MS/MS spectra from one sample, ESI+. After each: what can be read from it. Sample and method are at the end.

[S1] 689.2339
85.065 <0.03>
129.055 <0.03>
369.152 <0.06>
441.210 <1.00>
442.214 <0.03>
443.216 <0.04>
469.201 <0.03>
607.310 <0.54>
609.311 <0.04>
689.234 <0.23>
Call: No confident match or formula. tR 615 s.

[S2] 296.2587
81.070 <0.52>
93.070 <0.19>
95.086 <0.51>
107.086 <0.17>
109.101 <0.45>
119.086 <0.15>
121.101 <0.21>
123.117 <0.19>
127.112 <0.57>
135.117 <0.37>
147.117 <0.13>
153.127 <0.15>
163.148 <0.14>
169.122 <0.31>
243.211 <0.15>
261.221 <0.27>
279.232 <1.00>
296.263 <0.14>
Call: The ion is C18H34NO2+. Likely class: Fatty Acyls. Estimated probability 1.00. tR 618 s.
Assigned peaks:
- m/z 81.070 C6H9+
- m/z 93.070 C7H9+
- m/z 95.086 C7H11+
- m/z 107.086 C8H11+
- m/z 109.101 C8H13+
- m/z 119.086 C9H11+
- m/z 121.101 C9H13+
- m/z 123.117 C9H15+
- m/z 127.112 C8H15O+
- m/z 135.117 C10H15+
- m/z 147.117 C11H15+
- m/z 153.127 C10H17O+
- m/z 163.148 C12H19+
- m/z 169.122 C10H17O2+
- m/z 243.211 C18H27+ loss of 2 H2O + NH3
- m/z 261.221 C18H29O+ loss of H2O + NH3
- m/z 279.232 C18H31O2+ loss of NH3

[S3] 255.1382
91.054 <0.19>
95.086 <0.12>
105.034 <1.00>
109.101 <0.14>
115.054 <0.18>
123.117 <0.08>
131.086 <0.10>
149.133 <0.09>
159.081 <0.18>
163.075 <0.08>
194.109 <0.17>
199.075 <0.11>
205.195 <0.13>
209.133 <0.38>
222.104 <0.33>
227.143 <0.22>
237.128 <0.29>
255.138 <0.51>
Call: The ion is C17H19O2+. Estimated probability 1.00. tR 599 s.
Assigned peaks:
- m/z 91.054 C7H7+
- m/z 95.086 C7H11+
- m/z 105.034 C7H5O+
- m/z 109.101 C8H13+
- m/z 115.054 C9H7+
- m/z 123.117 C9H15+
- m/z 131.086 C10H11+
- m/z 159.081 C11H11O+ loss of C6H8O
- m/z 163.075 C10H11O2+ loss of C7H8
- m/z 194.109 C15H14+•
- m/z 199.075 C13H11O2+ loss of C4H8
- m/z 209.133 C16H17+ loss of CH2O2
- m/z 222.104 C16H14O+•
- m/z 227.143 C16H19O+ loss of CO
- m/z 237.128 C17H17O+ loss of H2O
- m/z 255.138 C17H19O2+ precursor

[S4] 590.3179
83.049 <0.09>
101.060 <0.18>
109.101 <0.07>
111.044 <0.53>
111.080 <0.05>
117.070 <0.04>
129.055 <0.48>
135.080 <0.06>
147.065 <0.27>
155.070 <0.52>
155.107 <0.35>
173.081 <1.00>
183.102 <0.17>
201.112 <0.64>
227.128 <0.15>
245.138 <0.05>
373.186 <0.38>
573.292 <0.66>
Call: C28H48NO12+; most likely C28H44O12 as [M+NH4]+. No structure assigned. Estimated probability 0.97. tR 604 s.
Assigned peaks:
- m/z 83.049 C5H7O+
- m/z 101.060 C5H9O2+
- m/z 109.101 C8H13+
- m/z 111.044 C6H7O2+
- m/z 111.080 C7H11O+
- m/z 117.070 C9H9+
- m/z 135.080 C9H11O+
- m/z 147.065 C6H11O4+
- m/z 155.070 C8H11O3+
- m/z 155.107 C9H15O2+
- m/z 173.081 C8H13O4+
- m/z 183.102 C10H15O3+
- m/z 201.112 C10H17O4+
- m/z 227.128 C12H19O4+
- m/z 245.138 C12H21O5+
- m/z 373.186 C18H29O8+
- m/z 573.292 C28H45O12+ loss of NH3

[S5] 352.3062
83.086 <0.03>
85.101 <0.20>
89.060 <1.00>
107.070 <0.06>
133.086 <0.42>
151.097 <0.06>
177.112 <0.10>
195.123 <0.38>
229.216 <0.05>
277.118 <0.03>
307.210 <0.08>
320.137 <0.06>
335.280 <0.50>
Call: C18H42NO5+; most likely C18H38O5 as [M+NH4]+. No structure assigned. Likely class: Organooxygen compounds. Estimated probability 0.99. tR 628 s.
Candidates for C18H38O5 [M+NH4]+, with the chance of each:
- 2-[2-[2-(2-decoxyethoxy)ethoxy]ethoxy]ethanol, CCCCCCCCCCOCCOCCOCCOCCO (0.37)
- 2-[2-[2-[2-(8-methylnonoxy)ethoxy]ethoxy]ethoxy]ethanol, CC(C)CCCCCCCOCCOCCOCCOCCO (0.05)
- not listed (0.58)
Assigned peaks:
- m/z 85.101 C6H13+
- m/z 107.070 C4H11O3+
- m/z 151.097 C6H15O4+
- m/z 195.123 C8H19O5+
- m/z 335.280 C18H39O5+ loss of NH3

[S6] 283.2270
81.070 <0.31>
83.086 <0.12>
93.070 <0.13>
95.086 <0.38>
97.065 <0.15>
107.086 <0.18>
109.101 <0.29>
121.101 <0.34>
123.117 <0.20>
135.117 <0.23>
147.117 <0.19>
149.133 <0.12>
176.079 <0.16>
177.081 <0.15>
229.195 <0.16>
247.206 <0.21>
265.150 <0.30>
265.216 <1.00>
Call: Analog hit: FA 18:2;O | [M+H]+ | delta -14.0157 | -CH2. That gives C17H30O3 ([M+H]+). The link is tentative. tR 622 s.
Assigned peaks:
- m/z 81.070 C6H9+
- m/z 83.086 C6H11+
- m/z 93.070 C7H9+
- m/z 95.086 C7H11+
- m/z 97.065 C6H9O+
- m/z 107.086 C8H11+
- m/z 109.101 C8H13+
- m/z 121.101 C9H13+
- m/z 123.117 C9H15+
- m/z 135.117 C10H15+
- m/z 147.117 C11H15+
- m/z 149.133 C11H17+
- m/z 229.195 C17H25+ loss of 3 H2O
- m/z 247.206 C17H27O+ loss of 2 H2O
- m/z 265.216 C17H29O2+ loss of H2O

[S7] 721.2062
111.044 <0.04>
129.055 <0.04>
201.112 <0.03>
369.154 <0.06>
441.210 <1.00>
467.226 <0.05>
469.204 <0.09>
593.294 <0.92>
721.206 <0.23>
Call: No annotation. tR 619 s.

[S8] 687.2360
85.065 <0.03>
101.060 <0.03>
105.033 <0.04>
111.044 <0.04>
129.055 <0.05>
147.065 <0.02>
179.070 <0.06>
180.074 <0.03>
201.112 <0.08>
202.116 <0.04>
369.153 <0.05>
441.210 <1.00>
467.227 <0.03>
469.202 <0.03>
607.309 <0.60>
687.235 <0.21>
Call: Not annotated. tR 615 s.

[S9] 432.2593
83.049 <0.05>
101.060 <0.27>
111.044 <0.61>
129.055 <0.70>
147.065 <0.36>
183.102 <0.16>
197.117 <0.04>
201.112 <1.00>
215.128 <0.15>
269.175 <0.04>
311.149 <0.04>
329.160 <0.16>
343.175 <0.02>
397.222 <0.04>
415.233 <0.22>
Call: C21H38NO8+; most likely C21H34O8 as [M+NH4]+. No structure assigned. Estimated probability 0.99. tR 596 s.
Assigned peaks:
- m/z 83.049 C5H7O+
- m/z 101.060 C5H9O2+
- m/z 111.044 C6H7O2+
- m/z 147.065 C6H11O4+
- m/z 183.102 C10H15O3+
- m/z 197.117 C11H17O3+
- m/z 201.112 C10H17O4+
- m/z 215.128 C11H19O4+
- m/z 329.160 C16H25O7+
- m/z 415.233 C21H35O8+ loss of NH3

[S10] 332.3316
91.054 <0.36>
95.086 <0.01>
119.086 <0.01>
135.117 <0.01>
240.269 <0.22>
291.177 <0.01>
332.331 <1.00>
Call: The ion is C23H42N+. Likely class: Benzene and substituted derivatives. Estimated probability 1.00. tR 610 s.
Assigned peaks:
- m/z 91.054 C7H7+
- m/z 240.269 C16H34N+ loss of C7H8
- m/z 332.331 C23H42N+ precursor

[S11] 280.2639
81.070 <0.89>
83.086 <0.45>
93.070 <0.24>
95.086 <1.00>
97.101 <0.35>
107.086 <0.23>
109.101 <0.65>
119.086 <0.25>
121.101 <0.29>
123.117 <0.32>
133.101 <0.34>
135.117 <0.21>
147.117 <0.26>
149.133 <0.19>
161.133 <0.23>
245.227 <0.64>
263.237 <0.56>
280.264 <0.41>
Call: The ion is C18H34NO+. Likely class: Fatty Acyls. Estimated probability 0.99. tR 612 s.
Assigned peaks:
- m/z 81.070 C6H9+
- m/z 83.086 C6H11+
- m/z 93.070 C7H9+
- m/z 95.086 C7H11+
- m/z 97.101 C7H13+
- m/z 107.086 C8H11+
- m/z 109.101 C8H13+
- m/z 119.086 C9H11+
- m/z 121.101 C9H13+
- m/z 123.117 C9H15+
- m/z 133.101 C10H13+
- m/z 135.117 C10H15+
- m/z 147.117 C11H15+
- m/z 149.133 C11H17+
- m/z 245.227 C18H29+ loss of H2O + NH3
- m/z 263.237 C18H31O+ loss of NH3
- m/z 280.264 C18H34NO+ precursor

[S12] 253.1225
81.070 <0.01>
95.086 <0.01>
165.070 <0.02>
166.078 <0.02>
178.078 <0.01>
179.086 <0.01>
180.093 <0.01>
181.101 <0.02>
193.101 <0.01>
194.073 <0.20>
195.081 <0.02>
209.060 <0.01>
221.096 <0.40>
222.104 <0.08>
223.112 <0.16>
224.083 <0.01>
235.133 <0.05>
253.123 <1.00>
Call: The ion is C17H17O2+. Estimated probability 1.00. tR 625 s.
Assigned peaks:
- m/z 165.070 C13H9+ loss of C4H8O2
- m/z 181.101 C14H13+ loss of C3H4O2
- m/z 194.073 C14H10O+•
- m/z 195.081 C14H11O+ loss of C3H6O
- m/z 221.096 C16H13O+ loss of CH4O
- m/z 222.104 C16H14O+•
- m/z 223.112 C16H15O+ loss of CH2O
- m/z 253.123 C17H17O2+ precursor

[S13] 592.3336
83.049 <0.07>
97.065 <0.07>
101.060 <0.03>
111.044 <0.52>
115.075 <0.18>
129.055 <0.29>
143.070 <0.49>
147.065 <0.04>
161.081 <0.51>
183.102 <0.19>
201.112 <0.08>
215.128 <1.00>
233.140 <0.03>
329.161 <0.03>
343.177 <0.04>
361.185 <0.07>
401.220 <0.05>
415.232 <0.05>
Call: C28H50NO12+; most likely C28H46O12 as [M+NH4]+. No structure assigned. Estimated probability 0.98. tR 613 s.
Assigned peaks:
- m/z 83.049 C5H7O+
- m/z 97.065 C6H9O+
- m/z 111.044 C6H7O2+
- m/z 115.075 C6H11O2+
- m/z 143.070 C7H11O3+
- m/z 147.065 C6H11O4+
- m/z 161.081 C7H13O4+
- m/z 183.102 C10H15O3+
- m/z 201.112 C10H17O4+
- m/z 215.128 C11H19O4+
- m/z 361.185 C17H29O8+
- m/z 415.232 C21H35O8+

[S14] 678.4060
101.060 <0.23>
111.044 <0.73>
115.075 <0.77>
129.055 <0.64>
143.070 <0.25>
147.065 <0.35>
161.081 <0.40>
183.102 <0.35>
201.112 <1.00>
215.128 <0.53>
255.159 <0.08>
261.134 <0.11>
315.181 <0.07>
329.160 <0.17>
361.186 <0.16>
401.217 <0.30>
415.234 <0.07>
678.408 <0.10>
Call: C33H60NO13+; most likely C33H56O13 as [M+NH4]+. No structure assigned. Estimated probability 0.90. tR 597 s.
Assigned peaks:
- m/z 101.060 C5H9O2+
- m/z 111.044 C6H7O2+
- m/z 115.075 C6H11O2+
- m/z 143.070 C7H11O3+
- m/z 147.065 C6H11O4+
- m/z 161.081 C7H13O4+
- m/z 183.102 C10H15O3+
- m/z 201.112 C10H17O4+
- m/z 215.128 C11H19O4+
- m/z 255.159 C14H23O4+
- m/z 261.134 C12H21O6+
- m/z 315.181 C16H27O6+
- m/z 329.160 C16H25O7+
- m/z 361.186 C17H29O8+
- m/z 401.217 C20H33O8+
- m/z 415.234 C21H35O8+
- m/z 678.408 C33H60NO13+ precursor

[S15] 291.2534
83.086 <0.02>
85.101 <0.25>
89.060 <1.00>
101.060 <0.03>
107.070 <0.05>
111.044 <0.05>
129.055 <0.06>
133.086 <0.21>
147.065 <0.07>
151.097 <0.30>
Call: The ion is C16H35O4+. Likely class: Organooxygen compounds. Estimated probability 1.00. tR 628 s.
Assigned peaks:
- m/z 85.101 C6H13+
- m/z 107.070 C4H11O3+
- m/z 151.097 C6H15O4+

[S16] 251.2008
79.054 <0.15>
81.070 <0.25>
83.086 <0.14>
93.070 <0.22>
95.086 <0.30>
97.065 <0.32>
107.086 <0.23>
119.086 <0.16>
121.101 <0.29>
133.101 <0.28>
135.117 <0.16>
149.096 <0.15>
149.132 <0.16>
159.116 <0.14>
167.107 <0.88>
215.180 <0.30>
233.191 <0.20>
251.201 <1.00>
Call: The ion is C16H27O2+. Estimated probability 0.99. tR 606 s.
Assigned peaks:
- m/z 79.054 C6H7+
- m/z 81.070 C6H9+
- m/z 83.086 C6H11+
- m/z 93.070 C7H9+
- m/z 95.086 C7H11+
- m/z 97.065 C6H9O+
- m/z 107.086 C8H11+
- m/z 119.086 C9H11+
- m/z 121.101 C9H13+
- m/z 133.101 C10H13+
- m/z 135.117 C10H15+
- m/z 149.096 C10H13O+
- m/z 149.132 C11H17+
- m/z 167.107 C10H15O2+ loss of C6H12
- m/z 215.180 C16H23+ loss of 2 H2O
- m/z 233.191 C16H25O+ loss of H2O
- m/z 251.201 C16H27O2+ precursor

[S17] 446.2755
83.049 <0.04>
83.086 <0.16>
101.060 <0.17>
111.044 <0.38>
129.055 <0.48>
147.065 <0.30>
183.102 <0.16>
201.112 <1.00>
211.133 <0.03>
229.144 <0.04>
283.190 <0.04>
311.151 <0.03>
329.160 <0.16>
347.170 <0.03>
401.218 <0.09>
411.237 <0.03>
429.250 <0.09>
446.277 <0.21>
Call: Tentative composition C22H40NO8+. Estimated probability 0.72. tR 613 s.
Assigned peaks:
- m/z 83.086 C6H11+
- m/z 101.060 C5H9O2+
- m/z 111.044 C6H7O2+
- m/z 147.065 C6H11O4+
- m/z 183.102 C10H15O3+
- m/z 201.112 C10H17O4+
- m/z 329.160 C16H25O7+
- m/z 401.218 C20H33O8+ loss of C2H7N
- m/z 429.250 C22H37O8+ loss of NH3
- m/z 446.277 C22H40NO8+ precursor

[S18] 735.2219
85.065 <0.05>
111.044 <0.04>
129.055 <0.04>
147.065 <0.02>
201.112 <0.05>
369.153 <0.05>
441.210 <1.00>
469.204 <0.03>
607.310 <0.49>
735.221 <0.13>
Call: Unknown. tR 620 s.

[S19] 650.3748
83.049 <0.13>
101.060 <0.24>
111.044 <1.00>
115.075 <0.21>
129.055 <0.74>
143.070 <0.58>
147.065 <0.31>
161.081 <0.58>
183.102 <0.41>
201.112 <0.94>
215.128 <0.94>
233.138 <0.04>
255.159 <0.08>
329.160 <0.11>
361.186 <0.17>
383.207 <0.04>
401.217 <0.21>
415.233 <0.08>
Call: C31H56NO13+; most likely C31H52O13 as [M+NH4]+. No structure assigned. Estimated probability 0.91. tR 597 s.
Assigned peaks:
- m/z 83.049 C5H7O+
- m/z 101.060 C5H9O2+
- m/z 111.044 C6H7O2+
- m/z 115.075 C6H11O2+
- m/z 143.070 C7H11O3+
- m/z 147.065 C6H11O4+
- m/z 161.081 C7H13O4+
- m/z 183.102 C10H15O3+
- m/z 201.112 C10H17O4+
- m/z 215.128 C11H19O4+
- m/z 255.159 C14H23O4+
- m/z 329.160 C16H25O7+
- m/z 361.186 C17H29O8+
- m/z 383.207 C20H31O7+
- m/z 401.217 C20H33O8+
- m/z 415.233 C21H35O8+

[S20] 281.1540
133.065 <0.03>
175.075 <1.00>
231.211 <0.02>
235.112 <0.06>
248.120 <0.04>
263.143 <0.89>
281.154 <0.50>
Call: The ion is C19H21O2+. Estimated probability 1.00. tR 622 s.
Assigned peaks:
- m/z 175.075 C11H11O2+
- m/z 235.112 C17H15O+ loss of C2H6O
- m/z 263.143 C19H19O+ loss of H2O
- m/z 281.154 C19H21O2+ precursor

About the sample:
Source given for the study: environmental samples
Acquired on: Q Exactive
Preparation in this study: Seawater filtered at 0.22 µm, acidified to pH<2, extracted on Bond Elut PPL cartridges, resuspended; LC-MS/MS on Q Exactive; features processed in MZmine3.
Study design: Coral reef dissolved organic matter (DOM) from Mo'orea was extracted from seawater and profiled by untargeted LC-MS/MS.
Method: Q Exactive LC-MS/MS, PPL extract
Material: seawater DOM (PPL extract)
Setting: coral reef, Mo'orea
Title: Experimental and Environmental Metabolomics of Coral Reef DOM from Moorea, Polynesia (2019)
